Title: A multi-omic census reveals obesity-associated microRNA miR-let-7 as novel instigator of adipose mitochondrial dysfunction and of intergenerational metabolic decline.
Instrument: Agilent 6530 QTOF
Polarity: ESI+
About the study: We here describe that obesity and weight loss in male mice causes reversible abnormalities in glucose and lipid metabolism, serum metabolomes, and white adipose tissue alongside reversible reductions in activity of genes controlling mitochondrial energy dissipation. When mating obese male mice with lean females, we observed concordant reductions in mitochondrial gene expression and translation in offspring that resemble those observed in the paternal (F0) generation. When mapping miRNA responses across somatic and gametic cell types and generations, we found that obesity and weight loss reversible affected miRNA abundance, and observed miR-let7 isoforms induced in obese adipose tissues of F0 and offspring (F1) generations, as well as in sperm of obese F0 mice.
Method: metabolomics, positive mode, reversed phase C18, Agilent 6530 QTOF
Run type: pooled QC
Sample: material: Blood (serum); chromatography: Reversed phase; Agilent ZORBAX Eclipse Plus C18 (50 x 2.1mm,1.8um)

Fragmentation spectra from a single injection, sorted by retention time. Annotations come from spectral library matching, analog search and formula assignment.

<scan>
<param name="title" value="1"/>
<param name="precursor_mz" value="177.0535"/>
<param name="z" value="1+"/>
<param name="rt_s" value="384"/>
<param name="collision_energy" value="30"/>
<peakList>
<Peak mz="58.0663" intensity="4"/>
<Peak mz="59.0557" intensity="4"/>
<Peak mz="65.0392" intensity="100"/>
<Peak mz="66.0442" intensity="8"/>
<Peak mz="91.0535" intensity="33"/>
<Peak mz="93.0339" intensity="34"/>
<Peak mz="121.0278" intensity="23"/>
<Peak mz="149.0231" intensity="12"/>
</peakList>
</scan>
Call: Composition C10H9O3+; not identified further.
Peak formulas, by exact mass: 149.0231 C8H5O3+ loss of C2H4 | 121.0278 C7H5O2+ loss of C3H4O | 93.0339 C6H5O+ loss of C4H4O2 | 91.0535 C7H7+ loss of C3H2O3 | 65.0392 C5H5+ loss of C5H4O3

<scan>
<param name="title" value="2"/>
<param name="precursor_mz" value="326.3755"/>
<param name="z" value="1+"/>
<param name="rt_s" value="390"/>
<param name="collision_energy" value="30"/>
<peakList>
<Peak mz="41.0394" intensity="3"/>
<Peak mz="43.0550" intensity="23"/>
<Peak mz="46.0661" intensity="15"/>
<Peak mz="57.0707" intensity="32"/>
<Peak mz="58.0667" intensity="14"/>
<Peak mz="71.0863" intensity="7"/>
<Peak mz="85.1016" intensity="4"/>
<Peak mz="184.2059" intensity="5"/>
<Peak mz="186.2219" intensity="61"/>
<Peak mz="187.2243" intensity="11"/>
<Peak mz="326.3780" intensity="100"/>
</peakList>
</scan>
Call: Tentative: Didecyl-dimethylammonium (C22H48N, [M]+), C(CCCCCCCC)C[N+](C)(C)CCCCCCCCCC, or a close isomer. Chain isomers are possible.
Peak formulas, by exact mass: 326.3780 C22H48N+ (precursor) | 186.2219 C12H28N+ loss of C10H20 | 184.2059 C12H26N+ loss of C10H22 | 71.0863 C5H11+ | 58.0667 C3H8N+ | 57.0707 C4H9+

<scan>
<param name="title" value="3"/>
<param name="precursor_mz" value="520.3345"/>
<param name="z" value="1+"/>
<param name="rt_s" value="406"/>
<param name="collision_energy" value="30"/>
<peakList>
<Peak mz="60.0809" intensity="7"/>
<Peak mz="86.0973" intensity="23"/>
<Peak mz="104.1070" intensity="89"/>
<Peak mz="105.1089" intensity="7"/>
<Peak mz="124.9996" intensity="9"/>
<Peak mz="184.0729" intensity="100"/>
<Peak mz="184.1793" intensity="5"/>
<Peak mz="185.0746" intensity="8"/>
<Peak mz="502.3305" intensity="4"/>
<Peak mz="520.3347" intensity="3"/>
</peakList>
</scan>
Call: Fragments are those of a lysophosphatidylcholine. Mass fits LPC 18:2, C26H50NO7P, as [M+H]+.
Peak formulas, by exact mass: 520.3347 C26H51NO7P+ (precursor) | 184.0729 C5H15NO4P+ | 124.9996 C2H6O4P+ | 104.1070 C5H14NO+ | 86.0973 C5H12N+ | 60.0809 C3H10N+

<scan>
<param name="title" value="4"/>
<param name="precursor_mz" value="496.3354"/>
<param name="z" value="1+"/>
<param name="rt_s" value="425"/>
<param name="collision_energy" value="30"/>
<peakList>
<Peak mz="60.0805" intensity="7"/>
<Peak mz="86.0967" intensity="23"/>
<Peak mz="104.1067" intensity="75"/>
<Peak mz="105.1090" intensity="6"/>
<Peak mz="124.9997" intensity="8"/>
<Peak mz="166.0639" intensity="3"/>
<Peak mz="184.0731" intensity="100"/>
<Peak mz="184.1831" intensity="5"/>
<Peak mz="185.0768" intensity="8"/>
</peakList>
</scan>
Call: [M+H]+ of LPC 16:0, C24H50NO7P (rule-based lipid annotation).
Peak formulas, by exact mass: 184.0731 C5H15NO4P+ | 124.9997 C2H6O4P+ | 104.1067 C5H14NO+ | 86.0967 C5H12N+ | 60.0805 C3H10N+

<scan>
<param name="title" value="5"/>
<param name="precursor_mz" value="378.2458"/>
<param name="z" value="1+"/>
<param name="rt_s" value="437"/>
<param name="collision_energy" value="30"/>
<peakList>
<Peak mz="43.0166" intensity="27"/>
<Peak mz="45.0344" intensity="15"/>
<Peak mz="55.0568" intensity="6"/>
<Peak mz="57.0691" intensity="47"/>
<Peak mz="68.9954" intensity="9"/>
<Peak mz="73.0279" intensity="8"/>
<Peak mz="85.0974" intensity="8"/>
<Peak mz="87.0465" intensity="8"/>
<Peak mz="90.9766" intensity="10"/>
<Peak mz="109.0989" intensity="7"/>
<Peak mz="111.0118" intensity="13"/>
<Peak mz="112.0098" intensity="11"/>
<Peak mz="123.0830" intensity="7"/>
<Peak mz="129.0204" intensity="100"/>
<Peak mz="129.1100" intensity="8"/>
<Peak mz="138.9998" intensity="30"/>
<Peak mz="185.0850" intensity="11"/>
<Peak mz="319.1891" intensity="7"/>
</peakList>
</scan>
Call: Composition C18H36NO7+; not identified further. Class: Carboxylic acids and derivatives.
Peak formulas, by exact mass: 73.0279 C3H5O2+ | 57.0691 C4H9+ | 45.0344 C2H5O+ | 43.0166 C2H3O+

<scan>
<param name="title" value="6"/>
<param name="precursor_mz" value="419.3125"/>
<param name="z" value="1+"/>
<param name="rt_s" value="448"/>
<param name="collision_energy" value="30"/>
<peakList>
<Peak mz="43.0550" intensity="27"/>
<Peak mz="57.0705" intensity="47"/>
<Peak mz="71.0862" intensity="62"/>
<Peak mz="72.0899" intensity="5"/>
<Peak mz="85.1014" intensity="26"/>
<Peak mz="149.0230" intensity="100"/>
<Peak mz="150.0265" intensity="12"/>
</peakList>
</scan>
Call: C26H42O4, seen as [M+H]+. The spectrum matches Bis(3,5,5-trimethylhexyl) phthalate, CC(CCOC(=O)c1ccccc1C(=O)OCCC(C)CC(C)(C)C)CC(C)(C)C (MSI level 2). Ambiguous: Diisononyl phthalate (CC(C)CCCCCCOC(=O)c1ccccc1C(=O)OCCCCCCC(C)C) fits too.
Peak formulas, by exact mass: 149.0230 C8H5O3+ | 85.1014 C6H13+ | 71.0862 C5H11+ | 57.0705 C4H9+ | 43.0550 C3H7+

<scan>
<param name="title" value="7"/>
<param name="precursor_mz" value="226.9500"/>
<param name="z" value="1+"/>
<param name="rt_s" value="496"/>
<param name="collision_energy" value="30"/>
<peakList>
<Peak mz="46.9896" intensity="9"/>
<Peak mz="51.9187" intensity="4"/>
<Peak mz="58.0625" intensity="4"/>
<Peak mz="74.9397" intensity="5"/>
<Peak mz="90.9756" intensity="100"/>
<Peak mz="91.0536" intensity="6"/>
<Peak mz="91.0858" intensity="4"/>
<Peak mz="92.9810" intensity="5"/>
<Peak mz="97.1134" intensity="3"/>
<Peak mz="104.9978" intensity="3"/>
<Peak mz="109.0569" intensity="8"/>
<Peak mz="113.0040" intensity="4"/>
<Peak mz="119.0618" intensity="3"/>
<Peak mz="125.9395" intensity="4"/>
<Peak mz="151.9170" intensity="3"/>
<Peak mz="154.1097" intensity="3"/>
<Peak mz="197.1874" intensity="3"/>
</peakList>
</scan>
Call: No annotation.

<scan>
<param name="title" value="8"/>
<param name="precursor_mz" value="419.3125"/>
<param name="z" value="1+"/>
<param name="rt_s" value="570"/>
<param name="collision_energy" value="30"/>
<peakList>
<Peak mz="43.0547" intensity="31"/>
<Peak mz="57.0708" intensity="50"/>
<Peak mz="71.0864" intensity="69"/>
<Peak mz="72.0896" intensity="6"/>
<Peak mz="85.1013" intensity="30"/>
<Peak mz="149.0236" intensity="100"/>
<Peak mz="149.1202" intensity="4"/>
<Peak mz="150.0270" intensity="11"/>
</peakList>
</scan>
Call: Ion C26H43O4+, likely [M+H]+ of C26H42O4; structure open.
Peak formulas, by exact mass: 149.0236 C8H5O3+ | 85.1013 C6H13+ | 71.0864 C5H11+ | 57.0708 C4H9+ | 43.0547 C3H7+
Candidates for C26H42O4 [M+H]+, with the chance of each: Diisononyl phthalate, CC(C)CCCCCCOC(=O)c1ccccc1C(=O)OCCCCCCC(C)C, p=30% | Bis(3,5,5-trimethylhexyl) phthalate, CC(CCOC(=O)c1ccccc1C(=O)OCCC(C)CC(C)(C)C)CC(C)(C)C, p=8% | not listed, p=62%
